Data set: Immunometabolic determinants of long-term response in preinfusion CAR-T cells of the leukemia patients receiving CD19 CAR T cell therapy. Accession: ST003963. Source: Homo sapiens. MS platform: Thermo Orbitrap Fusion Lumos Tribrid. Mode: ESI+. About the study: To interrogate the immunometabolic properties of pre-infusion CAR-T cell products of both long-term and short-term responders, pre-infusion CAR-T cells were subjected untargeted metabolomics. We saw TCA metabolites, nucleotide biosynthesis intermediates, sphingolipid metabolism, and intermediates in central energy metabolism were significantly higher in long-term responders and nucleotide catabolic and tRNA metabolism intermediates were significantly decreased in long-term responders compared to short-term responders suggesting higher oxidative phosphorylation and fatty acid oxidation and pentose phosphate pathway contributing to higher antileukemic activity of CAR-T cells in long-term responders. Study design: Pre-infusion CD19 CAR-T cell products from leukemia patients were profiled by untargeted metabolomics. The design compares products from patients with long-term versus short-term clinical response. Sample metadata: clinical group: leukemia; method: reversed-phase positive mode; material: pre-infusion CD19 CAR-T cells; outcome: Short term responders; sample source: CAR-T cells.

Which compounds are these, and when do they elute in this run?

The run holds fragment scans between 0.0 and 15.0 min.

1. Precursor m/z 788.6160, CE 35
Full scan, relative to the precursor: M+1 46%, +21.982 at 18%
(86.096 3.9);
(125.000 4.7) = C2H6O4P+;
(184.074 100.0) = C5H15NO4P+;
(788.617 36.2) = precursor
-> Lipid PC 36:1 (C44H86NO8P, [M+H]+); chains and positions are not fixed. (p = 0.95). Eluted at 9.37 min.

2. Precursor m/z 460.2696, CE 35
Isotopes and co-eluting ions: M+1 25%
(69.033 2.4);
(74.096 4.0) = C4H12N+;
(107.086 6.6) = C8H11+;
(119.086 100.0) = C9H11+;
(129.055 2.6);
(135.080 25.2) = C9H11O+;
(281.139 5.8) = C15H21O5+ (C11H17NO lost);
(415.212 19.9) = C24H31O6+ (C2H7N lost);
(460.270 3.1) = precursor
-> Precursor ion composition C26H38NO6+; no structure assigned. Eluted at 8.07 min.

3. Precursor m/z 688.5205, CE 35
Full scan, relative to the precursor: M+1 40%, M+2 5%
(85.101 11.1) = C6H13+;
(87.044 7.7) = C4H7O2+;
(89.060 100.0) = C4H9O2+;
(97.101 6.2) = C7H13+;
(111.116 3.4) = C8H15+;
(117.091 14.5) = C6H13O2+;
(131.070 4.6) = C6H11O3+;
(133.086 69.8) = C6H13O3+;
(175.097 4.0) = C8H15O4+;
(177.112 28.4) = C8H17O4+;
(184.074 6.4);
(213.221 4.8) = C14H29O+;
(221.138 9.1) = C10H21O5+;
(257.247 18.4) = C16H33O2+;
(288.318 2.5);
(301.274 13.8) = C18H37O3+;
(309.190 4.1) = C14H29O7+;
(320.057 2.5);
(503.307 12.3) = C22H47O12+ (C12H27N lost);
(627.467 2.7);
(671.495 52.8) = C34H71O12+ (NH3 lost);
(688.521 87.1) = precursor
-> Level 3: related to the [M+NH4]+ ion of Polidocanol, CCCCCCCCCCCCOCCOCCOCCOCCOCCOCCOCCOCCOCCO, with +C4H8O2 (+88.0524 Da). That gives C34H70O12 ([M+NH4]+). The scaffold is a hypothesis. Eluted at 9.63 min.

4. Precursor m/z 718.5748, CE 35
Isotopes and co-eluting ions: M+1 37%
(86.097 7.0) = C5H12N+;
(125.001 5.0);
(184.075 100.0) = C12H10NO+;
(718.582 21.4) = precursor
-> Likely formula C40H80NO7P ([M+H]+, ion C40H81NO7P+). Class: Glycerophospholipids. (p = 0.97). Eluted at 9.23 min.

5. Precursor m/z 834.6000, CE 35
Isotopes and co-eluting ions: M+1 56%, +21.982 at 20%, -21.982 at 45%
(125.000 7.3) = C2H6O4P+;
(184.074 100.0) = C5H15NO4P+;
(834.600 26.8) = precursor
-> Lipid PC 40:6 (C48H84NO8P, [M+H]+); chains and positions are not fixed. (p = 0.98). Eluted at 9.17 min.

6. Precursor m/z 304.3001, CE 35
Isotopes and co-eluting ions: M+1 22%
(58.065 13.4) = C3H8N+;
(91.054 55.6) = C7H7+;
(212.237 26.0) = C14H30N+ (C7H8 lost);
(304.301 100.0) = precursor
-> Benzododecinium, CCCCCCCCCCCC[N+](C)(C)Cc1ccccc1 or a close isomer (C21H38N, [M]+). Class: Benzene and substituted derivatives. (p = 0.96). Eluted at 7.88 min.
Structure candidates for C21H38N [M]+, most likely first: Benzododecinium, CCCCCCCCCCCC[N+](C)(C)Cc1ccccc1, p=48% | something else, p=52%

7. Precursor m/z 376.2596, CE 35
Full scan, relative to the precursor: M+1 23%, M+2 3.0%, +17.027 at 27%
(125.071 1.3) = C6H9N2O+;
(126.055 1.7) = C6H8NO2+;
(208.145 1.4) = C11H18N3O+ (C10H16O2 lost);
(209.129 7.9) = C11H17N2O2+ (C10H17NO lost);
(210.113 0.8) = C11H16NO3+ (C10H18N2 lost);
(218.129 3.3) = C12H16N3O+ (C9H18O2 lost);
(219.113 1.3) = C12H15N2O2+ (C9H19NO lost);
(275.176 5.6) = C16H23N2O2+ (C5H11NO lost);
(292.202 7.3) = C16H26N3O2+ (C5H8O lost);
(293.186 6.9) = C16H25N2O3+ (C5H9N lost);
(302.187 13.2) = C17H24N3O2+ (C4H10O lost);
(358.249 1.4) = C21H32N3O2+ (H2O lost);
(376.260 100.0) = precursor
-> The ion is C21H34N3O3+. (p = 0.94). Eluted at 7.84 min.

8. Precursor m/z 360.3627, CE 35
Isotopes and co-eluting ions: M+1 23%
(91.054 40.5) = C7H7+;
(268.300 27.5) = C18H38N+ (C7H8 lost);
(360.363 100.0) = precursor
-> Cetalkonium, CCCCCCCCCCCCCCCC[N+](C)(C)Cc1ccccc1 or a close isomer (C25H46N, [M]+). Class: Benzene and substituted derivatives. (p = 0.94). Eluted at 8.56 min.
Structure candidates for C25H46N [M]+, most likely first: Cetalkonium, CCCCCCCCCCCCCCCC[N+](C)(C)Cc1ccccc1, p=94% | something else, p=6%

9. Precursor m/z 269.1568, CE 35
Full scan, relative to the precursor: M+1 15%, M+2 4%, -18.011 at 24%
(75.026 56.1) = C3H7S+ (C12H18O2 lost);
(79.054 4.6) = C6H7+ (C9H18O2S lost);
(81.070 4.7) = C6H9+ (C9H16O2S lost);
(91.054 11.1) = C7H7+ (C8H18O2S lost);
(93.036 76.1) = C3H9OS+ (C12H16O lost);
(93.070 5.7) = C7H9+ (C8H16O2S lost);
(95.049 13.1) = C6H7O+ (C9H18OS lost);
(105.070 4.6) = C8H9+ (C7H16O2S lost);
(109.065 8.8) = C7H9O+ (C8H16OS lost);
(116.053 8.1);
(123.080 4.9) = C8H11O+ (C7H14OS lost);
(141.073 13.4) = C8H13S+ (C7H12O2 lost);
(165.073 32.5) = C10H13S+ (C5H12O2 lost);
(169.068 17.0) = C9H13OS+ (C6H12O lost);
(179.089 34.7) = C11H15S+ (C4H10O2 lost);
(183.084 15.6) = C10H15OS+ (C5H10O lost);
(193.105 27.5) = C12H17S+ (C3H8O2 lost);
(197.099 7.9) = C11H17OS+ (C4H8O lost);
(211.115 4.5) = C12H19OS+ (C3H6O lost);
(251.147 100.0) = C15H23OS+ (H2O lost);
(251.183 6.8);
(269.157 14.5) = precursor
-> Precursor ion composition C15H25O2S+; no structure assigned. Eluted at 6.65 min.

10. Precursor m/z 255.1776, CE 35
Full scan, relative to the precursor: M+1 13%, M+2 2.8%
(67.054 7.6) = C5H7+ (C10H20OS lost);
(75.026 89.0) = C3H7S+ (C12H20O lost);
(79.054 9.9) = C6H7+ (C9H20OS lost);
(81.070 12.6) = C6H9+ (C9H18OS lost);
(93.037 100.0) = C3H9OS+ (C12H18 lost);
(93.070 13.1) = C7H9+ (C8H18OS lost);
(95.086 10.4) = C7H11+ (C8H16OS lost);
(107.086 10.4) = C8H11+ (C7H16OS lost);
(116.053 20.4);
(121.101 10.6) = C9H13+ (C6H14OS lost);
(127.057 6.2) = C7H11S+ (C8H16O lost);
(131.052 6.0) = C6H11OS+ (C9H16 lost);
(141.073 10.1) = C8H13S+ (C7H14O lost);
(145.068 22.8) = C7H13OS+ (C8H14 lost);
(155.089 9.2) = C9H15S+ (C6H12O lost);
(159.084 19.5) = C8H15OS+ (C7H12 lost);
(163.148 6.7) = C12H19+ (C3H8OS lost);
(169.104 7.4) = C10H17S+ (C5H10O lost);
(173.099 13.1) = C9H17OS+ (C6H10 lost);
(213.131 12.2) = C12H21OS+ (C3H6 lost);
(237.167 22.7) = C15H25S+ (H2O lost);
(255.178 87.0) = precursor
-> The ion is best explained as C15H27OS+. Eluted at 7.72 min.

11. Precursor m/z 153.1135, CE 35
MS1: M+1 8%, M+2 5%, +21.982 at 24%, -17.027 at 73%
(68.049 9.2) = C4H6N+ (C3H7N3 lost);
(69.045 10.2) = C3H5N2+ (C4H8N2 lost);
(70.065 21.8) = C4H8N+ (C3H5N3 lost);
(72.081 7.1) = C4H10N+ (C3H3N3 lost);
(85.076 9.0) = C4H9N2+ (C3H4N2 lost);
(88.004 10.3);
(89.002 44.0);
(95.060 18.6) = C5H7N2+ (C2H6N2 lost);
(98.007 12.2);
(98.071 7.6) = C4H8N3+ (C3H5N lost);
(110.071 19.4) = C5H8N3+ (C2H5N lost);
(111.080 10.0);
(111.092 22.1) = C6H11N2+ (CH2N2 lost);
(112.018 7.2);
(112.087 61.8) = C5H10N3+ (C2H3N lost);
(115.964 10.4);
(117.960 34.4);
(118.967 8.0);
(126.103 7.7) = C6H12N3+ (HCN lost);
(135.970 11.9);
(136.087 20.8) = C7H10N3+ (NH3 lost);
(153.114 100.0) = precursor
-> The ion is C7H13N4+. (p = 0.97). Eluted at 9.60 min.

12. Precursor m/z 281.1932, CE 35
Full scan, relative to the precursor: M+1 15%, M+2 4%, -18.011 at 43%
(67.054 6.2) = C5H7+;
(75.026 100.0) = C3H7S+;
(79.054 7.0) = C6H7+;
(81.070 7.7) = C6H9+;
(91.054 7.6) = C7H7+ (C10H22OS lost);
(93.036 93.6) = C3H9OS+ (C14H20 lost);
(93.070 9.5) = C7H9+ (C10H20OS lost);
(95.085 6.9) = C7H11+ (C10H18OS lost);
(105.070 11.2) = C8H9+ (C9H20OS lost);
(107.085 10.6) = C8H11+ (C9H18OS lost);
(119.085 9.4) = C9H11+ (C8H18OS lost);
(123.080 9.9) = C8H11O+ (C9H18S lost);
(133.101 7.5) = C10H13+ (C7H16OS lost);
(147.117 9.6) = C11H15+ (C6H14OS lost);
(171.083 6.2) = C9H15OS+ (C8H14 lost);
(179.089 9.2) = C11H15S+ (C6H14O lost);
(183.084 6.7) = C10H15OS+ (C7H14 lost);
(185.099 5.4) = C10H17OS+ (C7H12 lost);
(189.164 8.4) = C14H21+ (C3H8OS lost);
(239.146 6.2) = C14H23OS+ (C3H6 lost);
(263.183 50.7) = C17H27S+ (H2O lost);
(281.193 54.3) = precursor
-> The ion is best explained as C17H29OS+. Eluted at 7.93 min.

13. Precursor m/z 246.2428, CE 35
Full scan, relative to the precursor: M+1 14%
(57.070 3.8) = C4H9+ (C10H23NO2 lost);
(70.065 6.5);
(71.085 1.2) = C5H11+ (C9H21NO2 lost);
(85.101 0.6) = C6H13+ (C8H19NO2 lost);
(88.076 10.8);
(102.091 3.0);
(106.086 6.6);
(202.216 0.9) = C12H28NO+ (C2H4O lost);
(228.232 6.9) = C14H30NO+ (H2O lost);
(246.243 100.0) = precursor
-> The ion is C14H32NO2+. (p = 1.00). Eluted at 6.60 min.

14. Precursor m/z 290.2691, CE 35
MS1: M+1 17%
(57.070 3.6) = C4H9+;
(58.065 2.4) = C3H8N+;
(60.044 0.9);
(71.085 1.6) = C5H11+;
(74.060 3.5) = C3H8NO+;
(75.026 1.6);
(88.076 19.1) = C4H10NO+;
(93.037 2.6);
(118.086 4.4) = C5H12NO2+ (C11H24O lost);
(122.081 4.9) = C4H12NO3+ (C12H24 lost);
(145.068 0.8);
(242.248 39.3) = C15H32NO+ (CH4O2 lost);
(255.178 5.4);
(272.258 1.7) = C16H34NO2+ (H2O lost);
(290.270 100.0) = precursor
-> The ion is C16H36NO3+. Class: Organonitrogen compounds. (p = 0.99). Eluted at 7.24 min.

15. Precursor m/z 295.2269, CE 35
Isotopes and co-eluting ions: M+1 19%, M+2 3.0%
(57.070 8.0) = C4H9+;
(67.054 9.3) = C5H7+;
(71.049 6.2) = C4H7O+;
(79.054 8.7) = C6H7+;
(81.070 17.8) = C6H9+;
(83.086 5.9) = C6H11+;
(93.070 11.2) = C7H9+;
(95.049 7.0) = C6H7O+;
(95.085 20.3) = C7H11+;
(97.065 6.2) = C6H9O+ (C12H22O2 lost);
(105.070 6.5) = C8H9+ (C10H22O3 lost);
(107.085 11.5) = C8H11+ (C10H20O3 lost);
(109.065 7.3) = C7H9O+ (C11H22O2 lost);
(109.101 8.0) = C8H13+ (C10H18O3 lost);
(119.085 7.0) = C9H11+ (C9H20O3 lost);
(121.101 6.0) = C9H13+ (C9H18O3 lost);
(123.080 15.1) = C8H11O+ (C10H20O2 lost);
(133.065 10.6) = C9H9O+ (C9H22O2 lost);
(135.117 6.6) = C10H15+ (C8H16O3 lost);
(137.096 8.7) = C9H13O+ (C9H18O2 lost);
(277.216 71.8) = C18H29O2+ (H2O lost);
(295.227 100.0) = precursor
-> The ion is C18H31O3+. (p = 1.00). Eluted at 8.34 min.

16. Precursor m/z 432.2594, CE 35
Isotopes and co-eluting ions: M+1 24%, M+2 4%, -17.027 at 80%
(69.033 3.3);
(69.070 5.4) = C5H9+;
(83.049 5.9) = C5H7O+;
(101.060 14.1) = C5H9O2+;
(107.085 9.6) = C8H11+;
(111.044 35.5) = C6H7O2+;
(119.086 70.5) = C9H11+;
(129.055 23.6) = C6H9O3+;
(135.080 28.5) = C9H11O+;
(147.065 8.0) = C6H11O4+;
(179.107 2.8);
(183.102 4.9) = C10H15O3+;
(197.118 2.3);
(201.112 19.8) = C10H17O4+;
(215.128 15.4) = C11H19O4+;
(269.175 2.1);
(281.139 4.1);
(287.186 2.6);
(415.234 100.0) = C21H35O8+ (NH3 lost)
-> Likely formula C21H34O8 ([M+NH4]+, ion C21H38NO8+). (p = 0.97). Eluted at 8.30 min.

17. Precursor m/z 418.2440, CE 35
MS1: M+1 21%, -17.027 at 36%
(74.096 2.3);
(83.049 6.2) = C5H7O+;
(101.060 32.3) = C5H9O2+;
(111.044 65.8) = C6H7O2+;
(129.055 57.6) = C6H9O3+;
(147.065 14.7) = C6H11O4+;
(183.102 27.1) = C10H15O3+;
(201.112 100.0) = C10H17O4+;
(255.160 5.2) = C14H23O4+ (C6H13NO4 lost);
(311.149 5.3);
(329.160 21.7) = C16H25O7+ (C4H11NO lost);
(383.207 3.1);
(401.217 88.6) = C20H33O8+ (NH3 lost);
(418.244 2.5) = precursor
-> The ion is C20H36NO8+. (p = 1.00). Eluted at 7.94 min.

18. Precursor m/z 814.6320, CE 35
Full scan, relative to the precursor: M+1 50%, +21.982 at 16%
(125.000 6.5) = C2H6O4P+;
(184.074 100.0) = C5H15NO4P+;
(185.077 3.1);
(814.630 23.3) = precursor
-> Likely formula C46H88NO8P ([M+H]+, ion C46H89NO8P+). Class: Glycerophospholipids. (p = 1.00). Eluted at 9.19 min.

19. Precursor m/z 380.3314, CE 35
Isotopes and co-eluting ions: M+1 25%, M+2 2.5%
(69.070 0.8) = C5H9+;
(81.070 1.0) = C6H9+;
(93.070 1.2) = C7H9+;
(95.086 1.8) = C7H11+;
(105.070 1.0) = C8H9+;
(109.101 1.1) = C8H13+;
(119.086 0.8) = C9H11+;
(120.081 1.2) = C8H10N+;
(121.101 0.8) = C9H13+;
(135.117 0.7) = C10H15+;
(145.102 0.7) = C11H13+;
(146.097 1.1) = C10H12N+;
(147.117 0.8) = C11H15+;
(155.086 1.2) = C12H11+;
(157.089 0.8);
(158.097 1.1) = C11H12N+;
(161.133 1.0) = C12H17+;
(172.112 13.2) = C12H14N+;
(174.128 2.2) = C12H16N+;
(273.258 1.1) = C20H33+ (C7H9N lost);
(365.308 1.0);
(380.332 100.0) = precursor
-> Best ion formula, uncertain: C27H42N+. (p = 0.80). Eluted at 9.38 min.

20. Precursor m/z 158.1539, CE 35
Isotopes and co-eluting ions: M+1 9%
(57.070 12.5) = C4H9+ (C5H11NO lost);
(102.091 29.6) = C5H12NO+ (C4H8 lost);
(116.107 0.8);
(158.154 100.0) = precursor
-> Likely formula C9H19NO ([M+H]+, ion C9H20NO+). (p = 0.98). Eluted at 7.56 min.

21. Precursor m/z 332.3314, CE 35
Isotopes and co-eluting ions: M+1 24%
(91.054 47.6) = C7H7+;
(95.085 1.3);
(98.984 1.1);
(107.086 1.1);
(121.101 1.1);
(135.117 2.8) = C10H15+ (C13H27N lost);
(191.179 1.1);
(240.269 24.2) = C16H34N+ (C7H8 lost);
(268.872 1.5);
(332.331 100.0) = precursor
-> The ion is C23H42N+. Class: Benzene and substituted derivatives. (p = 1.00). Eluted at 8.25 min.

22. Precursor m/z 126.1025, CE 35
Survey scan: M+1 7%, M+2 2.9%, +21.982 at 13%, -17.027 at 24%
(54.034 2.1) = C3H4N+ (C3H8N2 lost);
(56.049 6.0) = C3H6N+ (C3H6N2 lost);
(58.065 5.2) = C3H8N+ (C3H4N2 lost);
(59.060 20.0) = C2H7N2+ (C4H5N lost);
(68.049 31.5) = C4H6N+ (C2H6N2 lost);
(70.065 5.9) = C4H8N+ (C2H4N2 lost);
(80.049 2.2) = C5H6N+ (CH6N2 lost);
(81.045 6.6) = C4H5N2+ (C2H7N lost);
(82.065 6.8) = C5H8N+ (CH4N2 lost);
(83.060 5.2) = C4H7N2+ (C2H5N lost);
(84.056 2.8) = C3H6N3+ (C3H6 lost);
(84.081 6.1) = C5H10N+ (CH2N2 lost);
(85.076 17.2) = C4H9N2+ (C2H3N lost);
(86.084 6.3);
(96.081 2.8);
(98.071 4.8) = C4H8N3+ (C2H4 lost);
(99.092 2.4) = C5H11N2+ (HCN lost);
(108.044 3.5);
(109.040 2.2);
(109.076 22.2) = C6H9N2+ (NH3 lost);
(111.079 2.0);
(126.103 100.0) = precursor
-> The ion is C6H12N3+. (p = 1.00). Eluted at 9.53 min.

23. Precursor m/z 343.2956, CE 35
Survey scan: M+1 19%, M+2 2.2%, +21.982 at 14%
(95.085 2.5) = C7H11+;
(240.233 100.0) = C15H30NO+ (C4H9NO2 lost)
-> C19H39N2O3, seen as [M]+. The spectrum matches Lauramidopropyl betaine, CCCCCCCCCCCC(=O)NCCC[N+](C)(C)CC(=O)O (MSI level 2). The spectrum does not place double bonds or branches. Eluted at 7.50 min.

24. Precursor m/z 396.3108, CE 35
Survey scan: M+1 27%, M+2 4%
(100.112 19.0) = C6H14N+;
(142.159 48.7) = C9H20N+;
(155.034 1.1);
(340.248 6.7) = C19H34NO4+ (C4H8 lost);
(396.311 100.0) = precursor
-> Best ion formula, uncertain: C23H42NO4+. (p = 0.73). Eluted at 6.91 min.
